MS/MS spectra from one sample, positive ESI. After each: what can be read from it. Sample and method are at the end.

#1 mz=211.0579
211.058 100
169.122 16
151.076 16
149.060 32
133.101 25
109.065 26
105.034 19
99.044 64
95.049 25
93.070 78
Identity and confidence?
C8H12NaO5+; most likely C8H12O5 as [M+Na]+. No structure assigned. This ion alone may not settle the call. Estimated probability 0.91. It comes off at 0.7 min.
Annotated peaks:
- 93.070 C7H9+
- 95.049 C6H7O+
- 99.044 C5H7O2+
- 105.034 C7H5O+
- 109.065 C7H9O+
- 211.058 C8H12NaO5+ precursor

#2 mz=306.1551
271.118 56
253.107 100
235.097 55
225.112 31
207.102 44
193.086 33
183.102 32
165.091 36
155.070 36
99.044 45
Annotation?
Ion formula C13H24NO7+; adduct and structure open. Estimated probability 1.00. It comes off at 0.7 min.
Annotated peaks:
- 99.044 C5H7O2+
- 155.070 C8H11O3+
- 183.102 C10H15O3+
- 193.086 C11H13O3+
- 207.102 C12H15O3+ loss of CH9NO4
- 225.112 C12H17O4+ loss of CH7NO3
- 235.097 C13H15O4+ loss of H9NO3
- 253.107 C13H17O5+ loss of 2 H2O + NH3
- 271.118 C13H19O6+ loss of H2O + NH3

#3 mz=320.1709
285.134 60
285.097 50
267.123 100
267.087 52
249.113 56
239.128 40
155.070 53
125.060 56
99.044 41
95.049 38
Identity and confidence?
C14H26NO7+; most likely C14H22O7 as [M+NH4]+. No structure assigned. Estimated probability 0.96. It comes off at 0.7 min.
Annotated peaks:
- 95.049 C6H7O+
- 99.044 C5H7O2+
- 155.070 C8H11O3+
- 239.128 C13H19O4+ loss of CH7NO3
- 249.113 C14H17O4+ loss of H9NO3
- 267.123 C14H19O5+ loss of 2 H2O + NH3
- 285.134 C14H21O6+ loss of H2O + NH3

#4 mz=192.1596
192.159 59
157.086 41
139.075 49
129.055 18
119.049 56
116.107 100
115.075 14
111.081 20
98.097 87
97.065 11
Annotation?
C9H22NO3+; most likely C9H21NO3 as [M+H]+. No structure assigned. Estimated probability 0.91. It comes off at 1.0 min.
Annotated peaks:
- 97.065 C6H9O+ loss of C3H13NO2
- 98.097 C6H12N+ loss of C3H10O3
- 111.081 C7H11O+ loss of C2H11NO2
- 115.075 C6H11O2+ loss of C3H11NO
- 116.107 C6H14NO+ loss of C3H8O2
- 192.159 C9H22NO3+ precursor

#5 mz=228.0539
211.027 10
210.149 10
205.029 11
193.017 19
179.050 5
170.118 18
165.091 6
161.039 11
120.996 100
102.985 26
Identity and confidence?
C6H14NO6S+; most likely C6H10O6S as [M+NH4]+. No structure assigned. Estimated probability 0.99. It comes off at 1.1 min.
Annotated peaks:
- 102.985 C3H3O2S+
- 120.996 C3H5O3S+
- 193.017 C6H9O5S+ loss of H2O + NH3
- 211.027 C6H11O6S+ loss of NH3

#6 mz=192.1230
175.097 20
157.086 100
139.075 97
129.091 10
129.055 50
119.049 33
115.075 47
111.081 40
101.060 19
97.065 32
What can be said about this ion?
Ion formula C8H18NO4+; adduct and structure open. Estimated probability 1.00. It comes off at 1.5 min.
Annotated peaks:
- 97.065 C6H9O+ loss of C2H9NO3
- 101.060 C5H9O2+ loss of C3H9NO2
- 111.081 C7H11O+ loss of CH7NO3
- 115.075 C6H11O2+ loss of C2H7NO2
- 129.055 C6H9O3+ loss of C2H9NO
- 129.091 C7H13O2+ loss of CH5NO2
- 157.086 C8H13O3+ loss of H2O + NH3
- 175.097 C8H15O4+ loss of NH3

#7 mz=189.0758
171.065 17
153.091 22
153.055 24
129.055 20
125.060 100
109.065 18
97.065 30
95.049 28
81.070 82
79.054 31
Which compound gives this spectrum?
C8H13O5+; most likely C8H12O5 as [M+H]+. No structure assigned. Estimated probability 0.72. It comes off at 1.5 min.
Annotated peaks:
- 79.054 C6H7+
- 81.070 C6H9+
- 95.049 C6H7O+ loss of C2H6O4
- 97.065 C6H9O+ loss of C2H4O4
- 109.065 C7H9O+ loss of CH4O4
- 129.055 C6H9O3+ loss of C2H4O2
- 153.055 C8H9O3+ loss of 2 H2O
- 171.065 C8H11O4+ loss of H2O

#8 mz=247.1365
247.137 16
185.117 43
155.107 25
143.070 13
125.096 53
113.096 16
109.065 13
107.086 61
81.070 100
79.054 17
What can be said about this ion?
Precursor ion composition C12H23O3S+; no structure assigned. It comes off at 1.6 min.
Annotated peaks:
- 79.054 C6H7+
- 81.070 C6H9+
- 107.086 C8H11+
- 109.065 C7H9O+
- 113.096 C7H13O+
- 143.070 C7H11O3+
- 155.107 C9H15O2+ loss of C3H8OS
- 185.117 C10H17O3+ loss of C2H6S
- 247.137 C12H23O3S+ precursor

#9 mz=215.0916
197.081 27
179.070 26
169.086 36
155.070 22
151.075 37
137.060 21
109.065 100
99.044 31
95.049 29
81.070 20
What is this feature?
Ion formula C10H15O5+; adduct and structure open. Estimated probability 1.00. It comes off at 1.7 min.
Annotated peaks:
- 81.070 C6H9+
- 95.049 C6H7O+
- 99.044 C5H7O2+
- 109.065 C7H9O+
- 137.060 C8H9O2+ loss of C2H6O3
- 151.075 C9H11O2+ loss of CH2O2 + H2O
- 155.070 C8H11O3+ loss of C2H4O2
- 169.086 C9H13O3+ loss of CH2O2
- 179.070 C10H11O3+ loss of 2 H2O
- 197.081 C10H13O4+ loss of H2O

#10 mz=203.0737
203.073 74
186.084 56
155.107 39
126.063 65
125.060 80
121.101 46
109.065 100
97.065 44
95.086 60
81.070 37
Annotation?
Ion formula C9H15O3S+; adduct and structure open. This ion alone may not settle the call. Estimated probability 0.91. It comes off at 1.9 min.
Annotated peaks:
- 81.070 C6H9+
- 95.086 C7H11+
- 97.065 C6H9O+
- 109.065 C7H9O+ loss of C2H6O2S
- 155.107 C9H15O2+ loss of OS
- 203.073 C9H15O3S+ precursor

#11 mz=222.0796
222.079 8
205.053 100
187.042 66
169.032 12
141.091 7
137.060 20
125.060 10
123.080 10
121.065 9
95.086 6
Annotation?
Level 3: related to the [M+NH4]+ ion of a known compound, CC12CCC(C(S(=O)(=O)O)C1=O)C2(C)C, with -C2H4 (-28.0313 Da). So [M+NH4]+ of C8H12O4S. The scaffold is a hypothesis. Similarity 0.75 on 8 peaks. It comes off at 2.4 min.
Annotated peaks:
- 95.086 C7H11+
- 187.042 C8H11O3S+ loss of H2O + NH3
- 205.053 C8H13O4S+ loss of NH3
- 222.079 C8H16NO4S+ precursor

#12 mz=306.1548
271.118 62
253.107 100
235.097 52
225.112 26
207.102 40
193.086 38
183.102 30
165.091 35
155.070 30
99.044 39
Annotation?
Ion formula C13H24NO7+; adduct and structure open. Estimated probability 1.00. It comes off at 2.6 min.
Annotated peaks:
- 99.044 C5H7O2+
- 155.070 C8H11O3+
- 183.102 C10H15O3+
- 193.086 C11H13O3+
- 207.102 C12H15O3+ loss of CH9NO4
- 225.112 C12H17O4+ loss of CH7NO3
- 235.097 C13H15O4+ loss of H9NO3
- 253.107 C13H17O5+ loss of 2 H2O + NH3
- 271.118 C13H19O6+ loss of H2O + NH3

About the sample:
Source given for the study: environmental samples
Instrument: Q Exactive
Study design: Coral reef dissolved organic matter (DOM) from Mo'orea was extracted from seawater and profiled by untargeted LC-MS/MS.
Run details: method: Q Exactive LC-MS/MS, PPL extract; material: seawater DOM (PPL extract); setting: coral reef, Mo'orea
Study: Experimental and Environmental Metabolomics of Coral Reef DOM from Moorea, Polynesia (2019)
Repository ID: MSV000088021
